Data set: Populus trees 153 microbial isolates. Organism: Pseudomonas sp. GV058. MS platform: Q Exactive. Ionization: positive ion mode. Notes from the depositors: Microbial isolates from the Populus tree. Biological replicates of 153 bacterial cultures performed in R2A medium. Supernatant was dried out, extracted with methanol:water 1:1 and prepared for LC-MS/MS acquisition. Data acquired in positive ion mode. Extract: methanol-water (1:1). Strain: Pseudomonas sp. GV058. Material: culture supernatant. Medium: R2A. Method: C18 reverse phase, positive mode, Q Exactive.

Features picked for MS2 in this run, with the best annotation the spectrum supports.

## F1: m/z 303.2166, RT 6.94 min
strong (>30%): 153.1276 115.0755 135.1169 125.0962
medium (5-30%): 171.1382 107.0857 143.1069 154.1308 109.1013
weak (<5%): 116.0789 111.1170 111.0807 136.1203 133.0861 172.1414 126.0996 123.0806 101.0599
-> C16H31O5+; most likely C16H30O5 as [M+H]+. No structure assigned. (p = 0.99).
Chance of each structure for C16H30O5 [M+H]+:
3-(3-hydroxydecanoyloxy)hexanoic acid, CCCCCCCC(O)CC(=O)OC(CCC)CC(=O)O: 13%
3-(3-hydroxyhexanoyloxy)decanoic acid, CCCCCCCC(CC(=O)O)OC(=O)CC(O)CCC: 5%
none of these: 82%
Assigned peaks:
171.1382: C10H19O2+
153.1276: C10H17O+
143.1069: C8H15O2+
135.1169: C10H15+
125.0962: C8H13O+
115.0755: C6H11O2+
109.1013: C8H13+
107.0857: C8H11+

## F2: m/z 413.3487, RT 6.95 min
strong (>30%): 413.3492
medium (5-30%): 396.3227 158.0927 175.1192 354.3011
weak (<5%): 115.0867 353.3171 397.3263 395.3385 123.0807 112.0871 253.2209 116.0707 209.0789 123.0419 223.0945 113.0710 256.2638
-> C22H45N4O3+; most likely C22H44N4O3 as [M+H]+. No structure assigned. Class: Carboxylic acids and derivatives. (p = 0.98).
Chance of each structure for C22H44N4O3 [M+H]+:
C16:0 N-Acyl Arginine, CCCCCCCCCCCCCCCC(=O)NC(CCCN=C(N)N)C(=O)O: 16%
none of these: 84%
Assigned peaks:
413.3492: precursor
396.3227: C22H42N3O3+ loss of NH3
395.3385: C22H43N4O2+ loss of H2O
354.3011: C21H40NO3+ loss of CH5N3
353.3171: C21H41N2O2+ loss of CH4N2O
256.2638: C16H34NO+
175.1192: C6H15N4O2+
158.0927: C6H12N3O2+
123.0807: C8H11O+
116.0707: C5H10NO2+
115.0867: C5H11N2O+
113.0710: C5H9N2O+
112.0871: C5H10N3+

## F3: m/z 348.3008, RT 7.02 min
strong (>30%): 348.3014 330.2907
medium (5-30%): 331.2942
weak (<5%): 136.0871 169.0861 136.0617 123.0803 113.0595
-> C21H38N3O+; most likely C21H37N3O as [M+H]+. No structure assigned. (p = 0.85).
Assigned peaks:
348.3014: precursor
330.2907: C21H36N3+ loss of H2O
136.0871: C7H10N3+

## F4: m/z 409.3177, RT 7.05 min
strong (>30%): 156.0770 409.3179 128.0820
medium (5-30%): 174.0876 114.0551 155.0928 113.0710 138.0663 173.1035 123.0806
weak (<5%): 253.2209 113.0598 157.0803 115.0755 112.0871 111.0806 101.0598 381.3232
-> Ion C22H41N4O3+; neutral C22H40N4O3, RDBE 5; structure open.
Assigned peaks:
409.3179: precursor
174.0876: C6H12N3O3+
173.1035: C6H13N4O2+
156.0770: C6H10N3O2+
155.0928: C6H11N4O+
138.0663: C6H8N3O+
128.0820: C5H10N3O+
123.0806: C8H11O+
114.0551: C5H8NO2+
113.0710: C5H9N2O+

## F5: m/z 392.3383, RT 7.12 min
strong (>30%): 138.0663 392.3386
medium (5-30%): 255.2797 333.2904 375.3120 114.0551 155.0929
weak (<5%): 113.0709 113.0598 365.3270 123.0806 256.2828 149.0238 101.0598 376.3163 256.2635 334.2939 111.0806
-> The ion is C22H42N5O+. (p = 0.94).
Assigned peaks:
392.3386: precursor
375.3120: C22H39N4O+ loss of NH3
333.2904: C21H37N2O+ loss of CH5N3
255.2797: C16H35N2+
155.0929: C6H11N4O+
138.0663: C6H8N3O+

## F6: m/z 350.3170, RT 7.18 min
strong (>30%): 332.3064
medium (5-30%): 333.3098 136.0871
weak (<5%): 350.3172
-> C21H40N3O+; most likely C21H39N3O as [M+H]+. No structure assigned. (p = 0.96).
Assigned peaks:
350.3172: precursor
332.3064: C21H38N3+ loss of H2O
136.0871: C7H10N3+

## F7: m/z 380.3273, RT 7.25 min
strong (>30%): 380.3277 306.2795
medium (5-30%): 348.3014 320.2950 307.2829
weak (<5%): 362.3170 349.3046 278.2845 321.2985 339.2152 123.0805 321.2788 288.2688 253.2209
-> C22H42N3O2+; most likely C22H41N3O2 as [M+H]+. No structure assigned. (p = 0.76).
Assigned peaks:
380.3277: precursor
362.3170: C22H40N3O+ loss of H2O
348.3014: C21H38N3O+ loss of CH4O
320.2950: C21H38NO+ loss of CH4N2O
306.2795: C20H36NO+ loss of C2H6N2O

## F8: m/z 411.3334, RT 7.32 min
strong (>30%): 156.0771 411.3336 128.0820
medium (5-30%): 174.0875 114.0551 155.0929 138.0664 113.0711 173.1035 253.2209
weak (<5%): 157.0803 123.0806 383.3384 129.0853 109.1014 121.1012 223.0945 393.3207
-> Ion formula probably C22H43N4O3+. (p = 0.53).
Assigned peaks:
411.3336: precursor
174.0875: C6H12N3O3+
173.1035: C6H13N4O2+
156.0771: C6H10N3O2+
155.0929: C6H11N4O+
138.0664: C6H8N3O+
128.0820: C5H10N3O+
114.0551: C5H8NO2+
113.0711: C5H9N2O+

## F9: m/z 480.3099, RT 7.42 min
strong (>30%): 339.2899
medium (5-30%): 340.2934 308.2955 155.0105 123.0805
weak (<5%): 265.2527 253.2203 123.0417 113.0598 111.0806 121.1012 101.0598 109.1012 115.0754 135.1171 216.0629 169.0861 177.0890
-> Level 3: LPE 18:1 | C23H46NO7P | [M+H]+.
Assigned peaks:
339.2899: C21H39O3+
308.2955: C20H38NO+
265.2527: C18H33O+
155.0105: C3H8O5P+
123.0805: C8H11O+

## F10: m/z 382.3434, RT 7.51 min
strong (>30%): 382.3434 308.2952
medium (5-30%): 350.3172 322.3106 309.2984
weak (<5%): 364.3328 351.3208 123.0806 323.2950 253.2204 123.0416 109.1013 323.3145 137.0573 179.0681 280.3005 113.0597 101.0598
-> C22H44N3O2+; most likely C22H43N3O2 as [M+H]+. No structure assigned. (p = 0.97).
Assigned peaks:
382.3434: precursor
364.3328: C22H42N3O+ loss of H2O
350.3172: C21H40N3O+ loss of CH4O
322.3106: C21H40NO+ loss of CH4N2O
308.2952: C20H38NO+ loss of C2H6N2O

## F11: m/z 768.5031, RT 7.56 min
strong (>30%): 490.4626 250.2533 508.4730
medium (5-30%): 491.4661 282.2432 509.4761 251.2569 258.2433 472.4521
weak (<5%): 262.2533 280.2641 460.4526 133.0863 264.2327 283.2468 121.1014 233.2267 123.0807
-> C38H75NO12P+; most likely C38H74NO12P as [M+H]+. No structure assigned. (p = 0.97).
Assigned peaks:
508.4730: C32H62NO3+
490.4626: C32H60NO2+
472.4521: C32H58NO+
282.2432: C17H32NO2+
258.2433: C15H32NO2+
250.2533: C17H32N+
